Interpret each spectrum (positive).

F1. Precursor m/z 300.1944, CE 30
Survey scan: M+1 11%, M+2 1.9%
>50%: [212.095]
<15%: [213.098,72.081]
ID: Unassigned. RT 13.9 min.

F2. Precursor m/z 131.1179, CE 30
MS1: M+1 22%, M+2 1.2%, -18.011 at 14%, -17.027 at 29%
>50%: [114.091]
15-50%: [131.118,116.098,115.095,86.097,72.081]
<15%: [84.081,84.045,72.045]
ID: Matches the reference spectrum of N-acetylputrescine. Formula C6H14N2O, ion [M+H]+, structure CC(=O)NCCCCN. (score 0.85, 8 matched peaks). RT 14.0 min.
Peak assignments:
72.045: C3H6NO+ loss of C3H9N
72.081: C4H10N+ from *CCCCN
84.081: C5H10N+ loss of CH5NO
86.097: C5H12N+ loss of CH3NO
114.091: C6H12NO+ loss of NH3
131.118: precursor

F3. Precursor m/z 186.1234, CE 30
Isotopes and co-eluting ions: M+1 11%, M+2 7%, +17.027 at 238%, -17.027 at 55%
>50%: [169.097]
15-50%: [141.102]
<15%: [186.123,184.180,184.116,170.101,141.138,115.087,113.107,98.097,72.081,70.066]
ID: The ion is C8H16N3O2+. RT 14.0 min.
Peak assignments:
70.066: C4H8N+ loss of C4H8N2O2
72.081: C4H10N+ loss of C4H6N2O2
98.097: C6H12N+ loss of C2H4N2O2
113.107: C6H13N2+ loss of C2H3NO2
115.087: C5H11N2O+ loss of C3H5NO
141.102: C7H13N2O+ loss of CH3NO
169.097: C8H13N2O2+ loss of NH3
186.123: precursor

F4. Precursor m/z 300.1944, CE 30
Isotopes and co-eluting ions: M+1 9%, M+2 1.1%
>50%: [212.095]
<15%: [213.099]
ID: Not annotated. RT 14.1 min.

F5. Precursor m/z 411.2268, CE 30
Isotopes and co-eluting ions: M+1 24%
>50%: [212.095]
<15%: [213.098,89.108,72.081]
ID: No confident match or formula. RT 14.2 min.

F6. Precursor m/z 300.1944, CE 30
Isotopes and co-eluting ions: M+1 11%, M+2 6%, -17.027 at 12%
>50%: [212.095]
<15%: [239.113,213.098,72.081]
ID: Unassigned. RT 14.3 min.

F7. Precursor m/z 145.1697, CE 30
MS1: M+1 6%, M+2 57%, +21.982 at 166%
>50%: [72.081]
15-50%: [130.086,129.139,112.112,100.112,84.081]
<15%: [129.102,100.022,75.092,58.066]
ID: The ion is C8H21N2+. RT 14.3 min.
Peak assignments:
58.066: C3H8N+ loss of C5H13N
72.081: C4H10N+ loss of C4H11N
75.092: C3H11N2+ loss of C5H10
100.112: C6H14N+ loss of C2H7N
129.139: C7H17N2+ loss of CH4

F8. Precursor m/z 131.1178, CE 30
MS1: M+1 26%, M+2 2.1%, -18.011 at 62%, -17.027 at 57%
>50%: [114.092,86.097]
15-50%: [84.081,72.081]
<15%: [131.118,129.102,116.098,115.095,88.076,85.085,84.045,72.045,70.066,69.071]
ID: Unassigned. RT 14.3 min.

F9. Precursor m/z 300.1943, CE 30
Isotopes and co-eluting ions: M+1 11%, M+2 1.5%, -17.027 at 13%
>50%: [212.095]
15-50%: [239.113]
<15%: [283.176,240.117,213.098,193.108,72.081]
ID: Not annotated. RT 14.5 min.

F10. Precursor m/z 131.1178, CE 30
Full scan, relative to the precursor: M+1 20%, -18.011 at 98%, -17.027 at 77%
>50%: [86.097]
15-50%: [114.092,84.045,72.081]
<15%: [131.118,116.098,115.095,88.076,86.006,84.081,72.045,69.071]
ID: No confident match or formula. RT 14.5 min.

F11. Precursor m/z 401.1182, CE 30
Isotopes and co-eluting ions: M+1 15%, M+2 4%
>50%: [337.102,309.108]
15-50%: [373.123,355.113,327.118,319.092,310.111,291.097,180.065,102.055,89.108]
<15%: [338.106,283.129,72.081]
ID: Formula C16H20N2O10 ([M+H]+), rings plus double bonds: 8. No structure assigned. RT 14.5 min.
Peak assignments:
72.081: C4H10N+
89.108: C4H13N2+
102.055: C4H8NO2+
180.065: C9H10NO3+
283.129: C13H19N2O5+ loss of C3H2O5
291.097: C14H15N2O5+ loss of C2H6O5
309.108: C14H17N2O6+ loss of C2H4O4
319.092: C15H15N2O6+ loss of CH6O4
327.118: C14H19N2O7+ loss of C2H2O3
337.102: C15H17N2O7+ loss of CH2O2 + H2O
355.113: C15H19N2O8+ loss of CH2O2
373.123: C15H21N2O9+ loss of CO

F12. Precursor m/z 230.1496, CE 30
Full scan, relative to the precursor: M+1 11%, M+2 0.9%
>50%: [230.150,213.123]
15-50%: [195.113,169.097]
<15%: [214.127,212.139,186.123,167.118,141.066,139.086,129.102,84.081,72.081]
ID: The ion is C10H20N3O3+. RT 14.6 min.
Peak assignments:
72.081: C4H10N+ loss of C6H10N2O3
129.102: C6H13N2O+ loss of C4H7NO2
139.086: C7H11N2O+ loss of C3H9NO2
141.066: C6H9N2O2+ loss of C4H11NO
167.118: C9H15N2O+ loss of CH5NO2
169.097: C8H13N2O2+ loss of C2H7NO
186.123: C8H16N3O2+ loss of C2H4O
195.113: C10H15N2O2+ loss of H2O + NH3
212.139: C10H18N3O2+ loss of H2O
213.123: C10H17N2O3+ loss of NH3
230.150: precursor

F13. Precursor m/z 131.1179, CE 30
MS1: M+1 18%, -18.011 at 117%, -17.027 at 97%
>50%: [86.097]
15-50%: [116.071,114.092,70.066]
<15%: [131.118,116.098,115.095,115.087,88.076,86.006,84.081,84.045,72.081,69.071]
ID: The ion is C6H15N2O+. Class: Carboxylic acids and derivatives. RT 14.7 min.
Peak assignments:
70.066: C4H8N+ loss of C2H7NO
72.081: C4H10N+ loss of C2H5NO
84.081: C5H10N+ loss of CH5NO
86.097: C5H12N+ loss of CH3NO
88.076: C4H10NO+ loss of C2H5N
114.092: C6H12NO+ loss of NH3
115.087: C5H11N2O+ loss of CH4
131.118: precursor

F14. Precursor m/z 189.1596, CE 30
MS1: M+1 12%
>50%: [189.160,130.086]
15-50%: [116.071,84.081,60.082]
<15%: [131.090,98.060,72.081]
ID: The ion is C9H21N2O2+. RT 14.7 min.
Ranked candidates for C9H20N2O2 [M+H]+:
Nepsilon,nepsilon,nepsilon-trimethyllysine, C[N+](C)(C)CCCCC(N)C(=O)[O-] 0.30
none of these 0.70
Peak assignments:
60.082: C3H10N+ loss of C6H11NO2
72.081: C4H10N+ loss of C5H11NO2
84.081: C5H10N+ loss of C4H11NO2
116.071: C5H10NO2+ loss of C4H11N
130.086: C6H12NO2+ loss of C3H9N
189.160: precursor

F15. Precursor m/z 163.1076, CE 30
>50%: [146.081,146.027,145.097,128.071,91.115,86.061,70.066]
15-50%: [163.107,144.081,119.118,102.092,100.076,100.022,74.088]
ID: The ion is C6H15N2O3+. RT 14.9 min.
Peak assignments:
70.066: C4H8N+ loss of C2H7NO3
86.061: C4H8NO+ loss of C2H7NO2
100.076: C5H10NO+ loss of CH5NO2
102.092: C5H12NO+ loss of CH3NO2
119.118: C5H15N2O+ loss of CO2
128.071: C6H10NO2+ loss of H2O + NH3
145.097: C6H13N2O2+ loss of H2O
146.081: C6H12NO3+ loss of NH3
163.107: precursor

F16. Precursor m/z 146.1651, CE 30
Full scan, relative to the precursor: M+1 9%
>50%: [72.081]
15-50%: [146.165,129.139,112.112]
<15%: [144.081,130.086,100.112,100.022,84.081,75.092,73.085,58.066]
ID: [M+H]+ of spermidine (C7H19N3); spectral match. NCCCCNCCCN. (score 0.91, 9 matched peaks). RT 14.9 min.
Peak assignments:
58.066: C3H8N+ loss of C4H12N2
72.081: C4H10N+ from *CCCCN
75.092: C3H11N2+ loss of C4H9N
129.139: C7H17N2+ loss of NH3
146.165: precursor

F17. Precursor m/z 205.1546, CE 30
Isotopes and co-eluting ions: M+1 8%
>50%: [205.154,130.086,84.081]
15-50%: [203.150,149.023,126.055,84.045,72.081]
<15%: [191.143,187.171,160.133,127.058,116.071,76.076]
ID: The ion is C9H21N2O3+. RT 14.9 min.
Ranked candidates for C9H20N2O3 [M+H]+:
2-amino-6-(3-hydroxypropylamino)hexanoic acid, NC(CCCCNCCCO)C(=O)O 0.17
2-amino-6-(1-hydroxypropan-2-ylamino)hexanoic acid, CC(CO)NCCCCC(N)C(=O)O 0.05
CC(O)CNCCCCC(N)C(=O)O (in silico) 0.05
none of these 0.73
Peak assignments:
72.081: C4H10N+ loss of C5H11NO3
76.076: C3H10NO+ loss of C6H11NO2
84.045: C4H6NO+ loss of C5H15NO2
84.081: C5H10N+ loss of C4H11NO3
116.071: C5H10NO2+ loss of C4H11NO
130.086: C6H12NO2+ loss of C3H9NO
160.133: C8H18NO2+ loss of CH3NO
205.154: precursor

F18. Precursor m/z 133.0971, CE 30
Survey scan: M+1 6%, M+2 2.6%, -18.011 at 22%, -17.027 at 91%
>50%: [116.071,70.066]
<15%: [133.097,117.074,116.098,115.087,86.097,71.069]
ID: The ion is C5H13N2O2+. RT 14.9 min.
Peak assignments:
70.066: C4H8N+ loss of CH5NO2
115.087: C5H11N2O+ loss of H2O
116.071: C5H10NO2+ loss of NH3
133.097: precursor

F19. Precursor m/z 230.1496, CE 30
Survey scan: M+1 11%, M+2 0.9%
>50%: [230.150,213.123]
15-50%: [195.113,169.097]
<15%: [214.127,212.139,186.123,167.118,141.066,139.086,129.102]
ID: The ion is C10H20N3O3+. RT 15.0 min.
Peak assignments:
129.102: C6H13N2O+ loss of C4H7NO2
139.086: C7H11N2O+ loss of C3H9NO2
141.066: C6H9N2O2+ loss of C4H11NO
167.118: C9H15N2O+ loss of CH5NO2
169.097: C8H13N2O2+ loss of C2H7NO
186.123: C8H16N3O2+ loss of C2H4O
195.113: C10H15N2O2+ loss of H2O + NH3
213.123: C10H17N2O3+ loss of NH3
230.150: precursor

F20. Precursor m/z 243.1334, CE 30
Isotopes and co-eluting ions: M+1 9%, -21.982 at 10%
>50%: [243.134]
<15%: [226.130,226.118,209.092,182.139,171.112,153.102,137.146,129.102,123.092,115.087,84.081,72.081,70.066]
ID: The ion is C11H19N2O4+. RT 15.0 min.
Peak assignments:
70.066: C4H8N+ loss of C7H11NO4
72.081: C4H10N+ loss of C7H9NO4
84.081: C5H10N+ loss of C6H9NO4
115.087: C5H11N2O+ loss of C6H8O3
123.092: C7H11N2+ loss of C4H8O4
129.102: C6H13N2O+ loss of C5H6O3
153.102: C8H13N2O+ loss of C3H6O3
171.112: C8H15N2O2+ loss of C3H4O2
209.092: C10H13N2O3+ loss of CH6O
243.134: precursor

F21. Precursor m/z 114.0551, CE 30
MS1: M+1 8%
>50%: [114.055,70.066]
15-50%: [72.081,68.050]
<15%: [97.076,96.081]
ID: Likely formula C5H7NO2 ([M+H]+, ion C5H8NO2+). RT 15.0 min.
Ranked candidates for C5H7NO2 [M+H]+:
3,4-Dihydro-2H-pyrrole-5-carboxylic acid, O=C(O)C1=NCCC1 0.43
none of these 0.57
Peak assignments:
68.050: C4H6N+ loss of CH2O2
70.066: C4H8N+ loss of CO2
114.055: precursor

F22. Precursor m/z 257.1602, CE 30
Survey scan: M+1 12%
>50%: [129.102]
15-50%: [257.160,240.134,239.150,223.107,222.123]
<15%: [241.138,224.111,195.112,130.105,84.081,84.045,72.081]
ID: The ion is C11H21N4O3+. Class: Carboxylic acids and derivatives. RT 15.0 min.
Ranked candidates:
NCCCCC1NC(=O)C(CCC(N)=O)NC1=O as [M+H]+ (in silico) 0.06
NC(=O)CCC(N)C(=O)NC1CCCCNC1=O as [M+H]+ (in silico) 0.05
Gln-Lys, NCCCCC(NC(=O)C(N)CCC(N)=O)C(=O)O as [M+H-H2O]+ 0.04
none of these 0.85
Peak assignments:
84.081: C5H10N+ loss of C6H11N3O3
129.102: C6H13N2O+ loss of C5H8N2O2
195.112: C10H15N2O2+ loss of CH6N2O
222.123: C11H16N3O2+ loss of H2O + NH3
239.150: C11H19N4O2+ loss of H2O
240.134: C11H18N3O3+ loss of NH3
257.160: precursor

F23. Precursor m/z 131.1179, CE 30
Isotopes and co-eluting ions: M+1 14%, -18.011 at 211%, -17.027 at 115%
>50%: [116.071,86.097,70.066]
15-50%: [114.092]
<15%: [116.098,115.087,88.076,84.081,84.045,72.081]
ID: The ion is C6H15N2O+. RT 15.1 min.
Peak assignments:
70.066: C4H8N+ loss of C2H7NO
72.081: C4H10N+ loss of C2H5NO
84.081: C5H10N+ loss of CH5NO
86.097: C5H12N+ loss of CH3NO
88.076: C4H10NO+ loss of C2H5N
114.092: C6H12NO+ loss of NH3
115.087: C5H11N2O+ loss of CH4

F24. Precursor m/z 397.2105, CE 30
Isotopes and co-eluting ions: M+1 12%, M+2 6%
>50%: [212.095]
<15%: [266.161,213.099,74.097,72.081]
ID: No confident match or formula. RT 15.1 min.

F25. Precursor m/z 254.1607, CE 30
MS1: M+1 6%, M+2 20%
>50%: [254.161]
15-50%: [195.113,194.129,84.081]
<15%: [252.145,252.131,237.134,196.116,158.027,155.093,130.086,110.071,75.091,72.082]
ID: Likely formula C11H19N5O2 ([M+H]+, ion C11H20N5O2+). RT 15.2 min.
Ranked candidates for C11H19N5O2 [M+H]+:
Verpacamide A, NC(N)=NCCCC1NC(=O)C2CCCN2C1=O 0.13
none of these 0.87
Peak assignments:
72.082: C4H10N+ loss of C7H10N4O2
75.091: C3H11N2+ loss of C8H9N3O2
84.081: C5H10N+ loss of C6H10N4O2
110.071: C5H8N3+ loss of C6H12N2O2
130.086: C6H12NO2+ loss of C5H8N4
155.093: C6H11N4O+ loss of C5H9NO
194.129: C10H16N3O+ loss of CH4N2O
195.113: C10H15N2O2+ loss of CH5N3
237.134: C11H17N4O2+ loss of NH3
254.161: precursor

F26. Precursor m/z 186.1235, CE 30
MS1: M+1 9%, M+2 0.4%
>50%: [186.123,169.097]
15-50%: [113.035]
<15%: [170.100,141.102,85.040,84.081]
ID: The ion is C8H16N3O2+. RT 15.2 min.
Ranked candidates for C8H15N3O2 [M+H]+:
NCCCCC1NC(=O)CNC1=O 0.43
none of these 0.57
Peak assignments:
85.040: C3H5N2O+ loss of C5H11NO
113.035: C4H5N2O2+ loss of C4H11N
141.102: C7H13N2O+ loss of CH3NO
169.097: C8H13N2O2+ loss of NH3
186.123: precursor

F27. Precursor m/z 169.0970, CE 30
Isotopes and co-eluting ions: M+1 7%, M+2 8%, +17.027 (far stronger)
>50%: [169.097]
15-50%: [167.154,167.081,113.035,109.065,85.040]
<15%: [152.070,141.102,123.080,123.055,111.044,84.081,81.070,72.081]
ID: The ion is C8H13N2O2+. Possibly formed in the source. RT 15.3 min.
Peak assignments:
72.081: C4H10N+ loss of C4H3NO2
81.070: C6H9+ loss of C2H4N2O2
84.081: C5H10N+ loss of C3H3NO2
85.040: C3H5N2O+ loss of C5H8O
109.065: C7H9O+ loss of CH4N2O
111.044: C6H7O2+ loss of C2H6N2
113.035: C4H5N2O2+ loss of C4H8
123.055: C6H7N2O+ loss of C2H6O
141.102: C7H13N2O+ loss of CO
152.070: C8H10NO2+ loss of NH3
169.097: precursor

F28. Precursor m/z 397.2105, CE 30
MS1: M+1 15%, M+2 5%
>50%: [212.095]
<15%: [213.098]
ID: No annotation. RT 15.3 min.

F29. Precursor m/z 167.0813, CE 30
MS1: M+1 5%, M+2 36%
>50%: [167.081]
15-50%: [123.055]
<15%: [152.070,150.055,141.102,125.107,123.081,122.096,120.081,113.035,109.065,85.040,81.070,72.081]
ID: The ion is C8H11N2O2+. RT 15.3 min.
Peak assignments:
81.070: C6H9+ loss of C2H2N2O2
85.040: C3H5N2O+ loss of C5H6O
109.065: C7H9O+ loss of CH2N2O
113.035: C4H5N2O2+ loss of C4H6
123.055: C6H7N2O+ loss of C2H4O
150.055: C8H8NO2+ loss of NH3
167.081: precursor

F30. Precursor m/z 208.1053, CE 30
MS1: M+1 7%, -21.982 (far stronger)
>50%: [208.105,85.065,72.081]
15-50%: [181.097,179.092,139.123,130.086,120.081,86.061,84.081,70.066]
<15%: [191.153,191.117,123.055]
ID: The ion is C8H15N3NaO2+. This ion alone may not settle the call. RT 15.3 min.
Peak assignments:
70.066: C4H8N+ loss of C4H7N2NaO2
72.081: C4H10N+ loss of C4H5N2NaO2
84.081: C5H10N+ loss of C3H5N2NaO2
85.065: C5H9O+ loss of C3H6N3NaO
86.061: C4H8NO+ loss of C4H7N2NaO
120.081: C8H10N+ loss of H5N2NaO2
123.055: C6H7N2O+ loss of C2H8NNaO
130.086: C6H12NO2+ loss of C2H3N2Na
139.123: C8H15N2+ loss of NNaO2
208.105: precursor

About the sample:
Sample origin: Mus musculus gut microbiota
Mass spectrometer: Thermo Q Exactive Orbitrap
Treatment: 13C-inulin
Method: HILIC positive mode
Material: culture medium of fecal microbiota
Dose: 4 g/L
Time: 24 h
Run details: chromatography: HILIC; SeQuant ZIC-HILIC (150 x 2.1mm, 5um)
Study: Analysis of metabolites in gut microbioal culture media and microbial cells
